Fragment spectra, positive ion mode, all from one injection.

spec = Spectrum(Title="S1", PrecursorMz=194.1153, PrecursorCharge="1+", mass=[55.0540,58.0648,67.0539,70.0648,93.0695,95.0851,97.0882,98.0960,110.0961,135.0438], I=[24.16,11.66,26.54,28.27,13.33,100.00,20.53,24.73,22.81,26.90], annotation=["C4H7+ (loss of C5H10NNaO2)","C3H8N+ (loss of C6H9NaO2)","C5H7+ (loss of C4H10NNaO2)","C4H8N+ (loss of C5H9NaO2)","C7H9+ (loss of C2H8NNaO2)","C7H11+ (loss of C2H6NNaO2)","","C6H12N+ (loss of C3H5NaO2)","C7H12N+ (loss of C2H5NaO2)",""])
Call: Composition C9H17NNaO2+; not identified further. This ion alone may not settle the call. Retention time: 4.7 min.

spec = Spectrum(Title="S2", PrecursorMz=330.2061, PrecursorCharge="1+", mass=[107.0491,121.0648,133.0648,147.0805,151.0754,163.0753,165.0911,191.1066,256.1095,285.1487], I=[20.64,100.00,8.89,34.50,29.88,82.86,38.23,14.90,16.02,8.80], annotation=["C7H7O+","C8H9O+","C9H9O+ (loss of C11H19NO2)","C10H11O+ (loss of C10H17NO2)","C9H11O2+ (loss of C11H17NO)","C10H11O2+ (loss of C10H17NO)","C10H13O2+ (loss of C10H15NO)","C12H15O2+ (loss of C8H13NO)","C16H16O3+•","C18H21O3+ (loss of C2H7N)"])
Call: Ion formula probably C20H28NO3+. Retention time: 5.5 min.

spec = Spectrum(Title="S3", PrecursorMz=342.2068, PrecursorCharge="1+", mass=[107.0487,145.0644,151.0751,154.1221,155.1253,174.0674,189.0908,252.1140,268.1095,283.1336], I=[100.00,12.43,10.19,4.57,4.48,7.75,22.06,7.79,6.21,5.87], annotation=["C7H7O+","C10H9O+ (loss of C11H19NO2)","C9H11O2+ (loss of C12H17NO)","C9H16NO+ (loss of C12H12O2)","","","C12H13O2+ (loss of C9H15NO)","","",""])
Call: Composition C21H28NO3+; not identified further. Retention time: 5.8 min.

spec = Spectrum(Title="S4", PrecursorMz=346.2015, PrecursorCharge="1+", mass=[123.0440,137.0597,145.0648,149.0597,151.0753,163.0753,164.0833,165.0911,191.1068,272.1047], I=[17.88,97.85,14.60,8.34,36.43,100.00,9.63,60.25,12.71,10.20], annotation=["C7H7O2+","C8H9O2+","C10H9O+","C9H9O2+ (loss of C11H19NO2)","C9H11O2+ (loss of C11H17NO2)","C10H11O2+ (loss of C10H17NO2)","","C10H13O2+ (loss of C10H15NO2)","C12H15O2+ (loss of C8H13NO2)","C16H16O4+•"])
Call: Composition C20H28NO4+; not identified further. Retention time: 5.0 min.

spec = Spectrum(Title="S5", PrecursorMz=194.0812, PrecursorCharge="1+", mass=[58.0649,82.9329,89.0382,91.0540,107.0487,117.0330,118.9539,128.9859,135.0437,145.0280], I=[39.04,7.59,13.61,5.59,37.62,18.35,7.46,7.68,100.00,22.62], annotation=["C3H8N+ (loss of C7H4O3)","","C7H5+ (loss of C3H7NO3)","C7H7+ (loss of C3H5NO3)","C7H7O+ (loss of C3H5NO2)","C8H5O+ (loss of C2H7NO2)","","","C8H7O2+ (loss of C2H5NO)","C9H5O2+ (loss of CH7NO)"])
Call: Composition C10H12NO3+; not identified further. Retention time: 4.4 min.
Structure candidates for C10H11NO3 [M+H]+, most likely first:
  3-(3,4-dihydroxyphenyl)-N-methylprop-2-enamide, CNC(=O)C=Cc1ccc(O)c(O)c1 0.12
  none of these 0.88

spec = Spectrum(Title="S6", PrecursorMz=346.2011, PrecursorCharge="1+", mass=[137.0596,145.0647,149.0596,151.0753,163.0753,177.0911,227.1067,237.0911,255.1015,287.1280], I=[100.00,18.98,9.77,42.92,22.90,27.34,16.70,9.64,12.82,12.03], annotation=["C8H9O2+","C10H9O+","C9H9O2+ (loss of C11H19NO2)","C9H11O2+ (loss of C11H17NO2)","C10H11O2+ (loss of C10H17NO2)","C11H13O2+ (loss of C9H15NO2)","C15H15O2+ (loss of C5H13NO2)","","","C17H19O4+ (loss of C3H9N)"])
Call: Composition C20H28NO4+; not identified further. Retention time: 4.5 min.

spec = Spectrum(Title="S7", PrecursorMz=250.1441, PrecursorCharge="1+", mass=[69.0696,79.0539,91.0539,97.0645,119.0489,137.0594], I=[24.21,10.63,34.42,28.93,16.08,100.00], annotation=["C5H9+ (loss of C9H11NO3)","C6H7+ (loss of C8H13NO3)","C7H7+ (loss of C7H13NO3)","C6H9O+ (loss of C8H11NO2)","C8H7O+ (loss of C6H13NO2)","C8H9O2+ (loss of C6H11NO)"])
Call: Composition C14H20NO3+; not identified further. Retention time: 5.0 min.

spec = Spectrum(Title="S8", PrecursorMz=316.1910, PrecursorCharge="1+", mass=[58.0648,107.0488,117.0694,121.0643,137.0593,145.0644,147.0800,151.0749,177.0907,211.1116], I=[37.74,12.13,10.68,100.00,11.05,15.88,22.08,29.44,28.42,20.20], annotation=["C3H8N+","C7H7O+","C9H9+ (loss of C10H17NO3)","C8H9O+ (loss of C11H17NO2)","C8H9O2+ (loss of C11H17NO)","C10H9O+ (loss of C9H17NO2)","C10H11O+ (loss of C9H15NO2)","C9H11O2+ (loss of C10H15NO)","C11H13O2+ (loss of C8H13NO)","C15H15O+ (loss of C4H11NO2)"])
Call: Likely formula C19H25NO3 ([M+H]+, ion C19H26NO3+). Class: Stilbenes. Retention time: 5.0 min.

spec = Spectrum(Title="S9", PrecursorMz=288.1237, PrecursorCharge="1+", mass=[79.0541,92.0574,105.0697,120.0883,135.0801,137.0232,208.8823], I=[4.44,4.86,10.37,4.68,100.00,42.65,5.18], annotation=["C6H7+","","C8H9+ (loss of C8H9NO4)","","C9H11O+ (loss of C7H7NO3)","C7H5O3+ (loss of C9H13NO)",""])
Call: Composition C16H18NO4+; not identified further. Retention time: 5.0 min.

spec = Spectrum(Title="S10", PrecursorMz=342.1702, PrecursorCharge="1+", mass=[164.0831,174.0910,188.1070,189.1147,204.1016,205.1104,206.1172,218.1176,220.1333], I=[6.81,4.33,40.75,100.00,15.10,12.41,12.63,4.78,64.70], annotation=["","C11H12NO+ (loss of C9H12O3)","C12H14NO+ (loss of C8H10O3)","C12H15NO+•","C12H14NO2+ (loss of C8H10O2)","","C12H16NO2+ (loss of C8H8O2)","C13H16NO2+ (loss of C7H8O2)","C13H18NO2+ (loss of C7H6O2)"])
Call: Composition C20H24NO4+; not identified further. Retention time: 5.2 min.

spec = Spectrum(Title="S11", PrecursorMz=348.1443, PrecursorCharge="1+", mass=[137.0231,180.0780,195.1015], I=[86.08,12.40,100.00], annotation=["C7H5O3+","C10H12O3+•","C11H15O3+ (loss of C7H7NO3)"])
Call: Composition C18H22NO6+; not identified further. Retention time: 4.8 min.

spec = Spectrum(Title="S12", PrecursorMz=304.1549, PrecursorCharge="1+", mass=[82.0648,91.0539,105.0332,108.0804,119.0489,122.0961,150.0912,180.8884,182.1177,208.8832], I=[37.84,6.08,20.96,9.30,8.92,5.30,14.76,4.24,100.00,11.00], annotation=["C5H8N+","C7H7+","C7H5O+ benzoyl","C7H10N+ (loss of C10H12O4)","C8H7O+ (loss of C9H15NO3)","C8H12N+ (loss of C9H10O4)","C9H12NO+ (loss of C8H10O3)","","C10H16NO2+ from *C1CC2CCC(C1C(=O)OC)N2C",""])
Call: Neutral formula C17H21NO4 ([M+H]+); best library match Cocaine, SMILES COC(=O)C1C(OC(=O)c2ccccc2)CC2CCC1N2C. Retention time: 5.2 min.

spec = Spectrum(Title="S13", PrecursorMz=232.1335, PrecursorCharge="1+", mass=[116.0492,162.0549,163.0629], I=[11.27,100.00,11.82], annotation=["C8H6N+ (loss of C6H12O2)","C9H8NO2+ (loss of C5H10)","C9H9NO2+•"])
Call: Composition C14H18NO2+; not identified further. Retention time: 4.9 min.

spec = Spectrum(Title="S14", PrecursorMz=314.1029, PrecursorCharge="1+", mass=[58.0649,103.0539,107.0489,121.0282,131.0490,148.0755,167.0339], I=[28.49,24.60,17.58,10.83,100.00,25.07,64.70], annotation=["C3H8N+","C8H7+","C7H7O+","C7H5O2+ (loss of C10H11NO3)","C9H7O+ (loss of C8H9NO4)","C9H10NO+ (loss of C8H6O4)","C8H7O4+ (loss of C9H9NO)"])
Call: Likely formula C17H15NO5 ([M+H]+, ion C17H16NO5+). Retention time: 5.7 min.

spec = Spectrum(Title="S15", PrecursorMz=360.2178, PrecursorCharge="1+", mass=[123.0440,137.0596,145.0647,151.0753,163.0752,165.0909,191.1065,272.1044,286.1200,301.1433], I=[14.94,92.09,12.21,36.01,100.00,68.02,18.32,15.21,10.39,25.39], annotation=["C7H7O2+","C8H9O2+","C10H9O+","C9H11O2+","C10H11O2+ (loss of C11H19NO2)","C10H13O2+ (loss of C11H17NO2)","C12H15O2+ (loss of C9H15NO2)","C16H16O4+•","C17H18O4+•","C18H21O4+ (loss of C3H9N)"])
Call: Composition C21H30NO4+; not identified further. Retention time: 5.0 min.

spec = Spectrum(Title="S16", PrecursorMz=197.1174, PrecursorCharge="1+", mass=[52.9398,81.0695,91.0538,93.0694,95.0488,105.0694,107.0851,133.1008,135.1165,161.0960], I=[16.38,17.53,42.36,42.75,15.08,68.16,89.75,100.00,19.12,15.95], annotation=["","C6H9+ (loss of C5H8O3)","C7H7+ (loss of C4H10O3)","C7H9+ (loss of C4H8O3)","C6H7O+ (loss of C5H10O2)","C8H9+ (loss of C3H8O3)","C8H11+ (loss of C3H6O3)","C10H13+ (loss of CH2O2 + H2O)","C10H15+ (loss of CH2O3)","C11H13O+ (loss of 2 H2O)"])
Call: Formula C11H16O3, ion [M+H]+. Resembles Loliolide (CC1(C)CC(O)CC2(C)OC(=O)C=C12) but not peak for peak; possibly an isomer. Retention time: 5.3 min.

spec = Spectrum(Title="S17", PrecursorMz=289.1287, PrecursorCharge="1+", mass=[67.0539,71.0488,79.0539,81.0696,93.0695,95.0852,107.0852,121.1009,131.0852,139.1115], I=[33.25,43.68,81.59,30.30,100.00,28.22,33.89,85.99,23.94,25.15], annotation=["C5H7+","C4H7O+","C6H7+","C6H9+","C7H9+ (loss of C6H12O7)","C7H11+ (loss of C6H10O7)","C8H11+ (loss of C5H10O7)","C9H13+ (loss of C4H8O7)","C10H11+ (loss of C3H10O7)","C9H15O+ (loss of C4H6O6)"])
Call: Likely formula C13H20O7 ([M+H]+, ion C13H21O7+). Retention time: 5.4 min.

spec = Spectrum(Title="S18", PrecursorMz=301.1435, PrecursorCharge="1+", mass=[91.0541,117.0698,119.0491,123.0440,137.0597,145.0648,150.0676,151.0754,163.0754,165.0912], I=[28.25,15.19,17.42,37.84,75.00,13.35,13.60,38.31,100.00,32.59], annotation=["C7H7+","C9H9+ (loss of C9H12O4)","C8H7O+ (loss of C10H14O3)","C7H7O2+ (loss of C11H14O2)","C8H9O2+ (loss of C10H12O2)","C10H9O+ (loss of C8H12O3)","C9H10O2+•","C9H11O2+ (loss of C9H10O2)","C10H11O2+ (loss of C8H10O2)","C10H13O2+ (loss of C8H8O2)"])
Call: Composition C18H21O4+; not identified further. May be an in-source fragment of S15. Retention time: 5.0 min.

spec = Spectrum(Title="S19", PrecursorMz=360.1076, PrecursorCharge="1+", mass=[117.0335,121.0284,145.0284,167.0339,177.0546,194.0812], I=[8.29,6.93,60.11,73.19,100.00,6.35], annotation=["C8H5O+","C7H5O2+","C9H5O2+","C8H7O4+ (loss of C10H11NO3)","C10H9O3+ (loss of C8H9NO4)","C10H12NO3+ (loss of C8H6O4)"])
Call: Ion formula probably C18H18NO7+. Retention time: 4.4 min.

spec = Spectrum(Title="S20", PrecursorMz=282.1492, PrecursorCharge="1+", mass=[58.0649,134.0960,191.0853,211.1354,219.0807,237.0901,239.1048], I=[100.00,76.71,17.26,11.97,21.06,22.17,6.76], annotation=["C3H8N+","C9H12N+ (loss of C9H8O2)","C15H11+ (loss of C3H9NO2)","C15H17N+•","C16H11O+ (loss of C2H9NO)","C16H13O2+ (loss of C2H7N)",""])
Call: Likely formula C18H20NO2 ([M]+, ion C18H20NO2+). Retention time: 4.5 min.
Structure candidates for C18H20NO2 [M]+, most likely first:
  C[N+]1(C)CCc2cccc3c2C1Cc1ccc(O)c(O)c1-3 0.27
  C[N+]1(C)CCc2cc(O)c(O)c3c2C1Cc1ccccc1-3 (in silico) 0.05
  none of these 0.68

spec = Spectrum(Title="S21", PrecursorMz=181.1225, PrecursorCharge="1+", mass=[57.0696,57.9345,70.9414,79.0538,83.0488,95.0487,97.0644,98.9610,111.9679,125.0594], I=[43.63,29.17,43.38,30.57,100.00,25.88,43.29,22.71,64.40,21.20], annotation=["C4H9+ (loss of C7H8O2)","","","C6H7+ (loss of C5H10O2)","C5H7O+ (loss of C6H10O)","C6H7O+ (loss of C5H10O)","C6H9O+ (loss of C5H8O)","","","C7H9O2+ (loss of C4H8)"])
Call: Likely formula C11H16O2 ([M+H]+, ion C11H17O2+). Retention time: 4.6 min.

spec = Spectrum(Title="S22", PrecursorMz=342.1703, PrecursorCharge="1+", mass=[107.0491,190.0624,206.0812,207.0890,220.0970,235.1203,236.1283], I=[14.37,7.78,24.33,5.39,10.84,100.00,29.13], annotation=["C7H7O+","","C11H12NO3+ (loss of C9H12O)","","C12H14NO3+ (loss of C8H10O)","C13H17NO3+•","C13H18NO3+ (loss of C7H6O)"])
Call: Composition C20H24NO4+; not identified further. Retention time: 4.8 min.

spec = Spectrum(Title="S23", PrecursorMz=341.2435, PrecursorCharge="1+", mass=[109.1009,154.1225,171.1492], I=[10.99,100.00,20.13], annotation=["C8H13+","C9H16NO+ (loss of C9H17NO3)","C9H19N2O+ (loss of C9H14O3)"])
Call: Likely formula C18H32N2O4 ([M+H]+, ion C18H33N2O4+). Class: Fatty Acyls. Retention time: 5.7 min.

spec = Spectrum(Title="S24", PrecursorMz=376.2121, PrecursorCharge="1+", mass=[135.0804,152.0830,163.0752,165.0903,177.0910,195.1016], I=[8.27,6.26,32.98,12.73,100.00,20.03], annotation=["C9H11O+","","C10H11O2+","C10H13O2+","C11H13O2+ (loss of C10H17NO3)","C11H15O3+ (loss of C10H15NO2)"])
Call: Composition C21H30NO5+; not identified further. Retention time: 5.0 min.

spec = Spectrum(Title="S25", PrecursorMz=329.0768, PrecursorCharge="1+", mass=[123.0438,125.0469,138.0550,148.0391,162.0549,164.0340,166.0497,256.0604,283.0833,284.0549], I=[5.53,6.27,7.76,11.30,6.42,100.00,37.74,36.60,11.61,5.24], annotation=["C7H7O2+","","C7H8NO2+ (loss of C9H5NO4)","C8H6NO2+ (loss of C8H7NO4)","C9H8NO2+ (loss of C7H5NO4)","C8H6NO3+ (loss of C8H7NO3)","C8H8NO3+ (loss of C8H5NO3)","C14H10NO4+ (loss of C2H3NO2)","","C15H10NO5+ (loss of CH3NO)"])
Call: Ion formula probably C16H13N2O6+. Retention time: 4.6 min.
Structure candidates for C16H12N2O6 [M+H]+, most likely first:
  O=C1c2c(ccc(O)c2O)CN1N1Cc2ccc(O)c(O)c2C1=O 0.13
  Oc1cc2[nH]cc(OOc3c[nH]c4cc(O)c(O)cc34)c2cc1O (in silico) 0.04
  none of these 0.83

spec = Spectrum(Title="S26", PrecursorMz=369.1521, PrecursorCharge="1+", mass=[185.0418,189.0885,207.0649,207.0990], I=[51.22,7.71,27.81,100.00], annotation=["C6H10NaO5+ (loss of C10H16O3)","C10H14NaO2+ (loss of C6H12O6)","","C10H16NaO3+ (loss of C6H10O5)"])
Call: Likely formula C16H26O8 ([M+Na]+, ion C16H26NaO8+). Retention time: 4.5 min.

spec = Spectrum(Title="S27", PrecursorMz=358.2015, PrecursorCharge="1+", mass=[123.0439,137.0597,145.0648,151.0754,163.0754,165.0912,177.0914,191.1069,272.1053,301.1449], I=[17.13,100.00,14.33,35.47,94.78,65.72,10.93,17.22,11.27,11.24], annotation=["C7H7O2+","C8H9O2+","C10H9O+","C9H11O2+","C10H11O2+ (loss of C11H17NO2)","C10H13O2+ (loss of C11H15NO2)","C11H13O2+ (loss of C10H15NO2)","C12H15O2+ (loss of C9H13NO2)","",""])
Call: Composition C21H28NO4+; not identified further. Retention time: 5.0 min.

spec = Spectrum(Title="S28", PrecursorMz=210.2219, PrecursorCharge="1+", mass=[55.0540,67.0540,69.0696,70.0648,81.0695,95.0851,97.1008,109.1008,116.9658,210.2216], I=[100.00,20.41,59.86,35.06,38.28,28.25,73.68,15.12,21.96,97.22], annotation=["C4H7+ (loss of C10H21N)","C5H7+ (loss of C9H21N)","C5H9+ (loss of C9H19N)","C4H8N+ (loss of C10H20)","C6H9+ (loss of C8H19N)","C7H11+ (loss of C7H17N)","C7H13+ (loss of C7H15N)","C8H13+ (loss of C6H15N)","","C14H28N+ (precursor)"])
Call: Composition C14H28N+; not identified further. Retention time: 5.6 min.

spec = Spectrum(Title="S29", PrecursorMz=330.2061, PrecursorCharge="1+", mass=[119.0491,121.0648,137.0598,145.0649,147.0805,151.0754,177.0913,211.1121,239.1071,271.1334], I=[9.54,100.00,10.22,16.78,25.42,30.81,29.42,21.42,15.10,9.84], annotation=["C8H7O+","C8H9O+","C8H9O2+ (loss of C12H19NO)","C10H9O+ (loss of C10H19NO2)","C10H11O+ (loss of C10H17NO2)","C9H11O2+ (loss of C11H17NO)","C11H13O2+ (loss of C9H15NO)","C15H15O+ (loss of C5H13NO2)","",""])
Call: Composition C20H28NO3+; not identified further. Retention time: 5.0 min.

spec = Spectrum(Title="S30", PrecursorMz=358.2010, PrecursorCharge="1+", mass=[137.0595,151.0751,163.0753,165.0910,174.0673,175.0759,189.0910,282.1242,313.1435,358.2012], I=[100.00,39.43,8.40,11.54,16.39,10.52,95.75,8.41,9.14,14.00], annotation=["C8H9O2+","C9H11O2+","C10H11O2+ (loss of C11H17NO2)","C10H13O2+ (loss of C11H15NO2)","C11H10O2+•","","C12H13O2+ (loss of C9H15NO2)","","C19H21O4+ (loss of C2H7N)","C21H28NO4+ (precursor)"])
Call: Composition C21H28NO4+; not identified further. Class: Isoquinolines and derivatives. Retention time: 4.4 min.

spec = Spectrum(Title="S31", PrecursorMz=312.1232, PrecursorCharge="1+", mass=[89.0383,117.0332,145.0283,149.0596,177.0547], I=[5.39,20.58,98.88,5.60,100.00], annotation=["C7H5+","C8H5O+ (loss of C10H13NO3)","C9H5O2+ (loss of C9H13NO2)","C9H9O2+ (loss of C9H9NO2)","C10H9O3+ (loss of C8H9NO)"])
Call: Composition C18H18NO4+; not identified further. Retention time: 4.9 min.

spec = Spectrum(Title="S32", PrecursorMz=388.1606, PrecursorCharge="1+", mass=[75.0436,93.0695,97.0280,111.0801,113.0229,121.1008,123.0073,141.0179,165.0718,169.0128], I=[18.92,100.00,21.48,14.81,16.56,99.07,14.61,30.59,18.36,29.30], annotation=["C3H7O2+","C7H9+","C5H5O2+","C7H11O+","C5H5O3+","C9H13+","","C6H5O4+","","C7H5O5+"])
Call: Likely formula C17H22O9 ([M+NH4]+, ion C17H26NO9+). Retention time: 5.5 min.

spec = Spectrum(Title="S33", PrecursorMz=374.2328, PrecursorCharge="1+", mass=[137.0596,145.0646,151.0753,163.0753,165.0912,177.0911,191.1070,255.1391,283.1336,315.1614], I=[23.94,10.75,100.00,44.87,64.06,23.03,16.21,13.29,18.62,7.95], annotation=["C8H9O2+","C10H9O+","C9H11O2+","C10H11O2+","C10H13O2+","C11H13O2+ (loss of C11H19NO2)","C12H15O2+ (loss of C10H17NO2)","","",""])
Call: Composition C22H32NO4+; not identified further. Class: Stilbenes. Retention time: 5.8 min.

spec = Spectrum(Title="S34", PrecursorMz=518.1863, PrecursorCharge="1+", mass=[81.0332,85.0280,87.0073,91.0538,97.0280,99.0437,105.0178,109.0280,127.0386,159.0282], I=[28.61,47.24,15.59,70.56,39.67,16.22,21.89,100.00,96.63,16.91], annotation=["C5H5O+","C4H5O2+","C3H3O3+","C7H7+","C5H5O2+","C5H7O2+","C3H5O4+","C6H5O2+","C6H7O3+","C6H7O5+"])
Call: Likely formula C22H28O13 ([M+NH4]+, ion C22H32NO13+). Retention time: 5.5 min.

spec = Spectrum(Title="S35", PrecursorMz=220.1336, PrecursorCharge="1+", mass=[94.0648,95.0727,106.0648,122.0598,123.0676,134.0600,150.0548,151.0627,192.1384,220.1335], I=[12.49,23.93,23.06,34.99,37.18,46.61,41.04,100.00,19.17,6.72], annotation=["C6H8N+ (loss of C7H10O2)","","C7H8N+ (loss of C6H10O2)","C7H8NO+ (loss of C6H10O)","C7H9NO+•","C8H8NO+ (loss of C5H10O)","C8H8NO2+ (loss of C5H10)","C8H9NO2+•","C12H18NO+ (loss of CO)","C13H18NO2+ (precursor)"])
Call: Likely formula C13H17NO2 ([M+H]+, ion C13H18NO2+). Retention time: 5.3 min.

spec = Spectrum(Title="S36", PrecursorMz=285.1488, PrecursorCharge="1+", mass=[91.0543,93.0699,107.0492,119.0492,121.0649,133.0648,147.0805,151.0753,163.0752,165.0910], I=[19.41,14.18,47.63,15.14,88.43,13.62,17.98,37.96,100.00,19.58], annotation=["C7H7+ (loss of C11H14O3)","C7H9+ (loss of C11H12O3)","C7H7O+ (loss of C11H14O2)","C8H7O+ (loss of C10H14O2)","C8H9O+ (loss of C10H12O2)","C9H9O+ (loss of C9H12O2)","C10H11O+ (loss of C8H10O2)","C9H11O2+ (loss of C9H10O)","C10H11O2+ (loss of C8H10O)","C10H13O2+ (loss of C8H8O)"])
Call: Composition C18H21O3+; not identified further. Retention time: 5.5 min.

spec = Spectrum(Title="S37", PrecursorMz=268.1336, PrecursorCharge="1+", mass=[191.0857,219.0809,220.0890,236.0839,251.1071], I=[100.00,37.18,6.37,10.03,13.60], annotation=["C15H11+ (loss of C2H7NO2)","","","",""])
Call: Composition C17H18NO2+; not identified further. Class: Aporphines. Retention time: 4.8 min.

spec = Spectrum(Title="S38", PrecursorMz=194.1904, PrecursorCharge="1+", mass=[55.0539,67.0538,70.0647,93.0695,95.0851,97.0882,98.0960,110.0960,135.0437,194.1901], I=[28.86,28.03,29.96,15.20,100.00,21.67,24.23,22.96,25.27,49.56], annotation=["C4H7+ (loss of C9H17N)","C5H7+ (loss of C8H17N)","C4H8N+ (loss of C9H16)","C7H9+ (loss of C6H15N)","C7H11+ (loss of C6H13N)","","C6H12N+ (loss of C7H12)","C7H12N+ (loss of C6H12)","","C13H24N+ (precursor)"])
Call: Composition C13H24N+; not identified further. Retention time: 4.7 min.

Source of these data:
Organism or sample type: Piper fimbriulatum
Preparation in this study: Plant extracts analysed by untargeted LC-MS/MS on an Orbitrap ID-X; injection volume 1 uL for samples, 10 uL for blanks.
Method: Orbitrap ID-X, LC-MS/MS
Data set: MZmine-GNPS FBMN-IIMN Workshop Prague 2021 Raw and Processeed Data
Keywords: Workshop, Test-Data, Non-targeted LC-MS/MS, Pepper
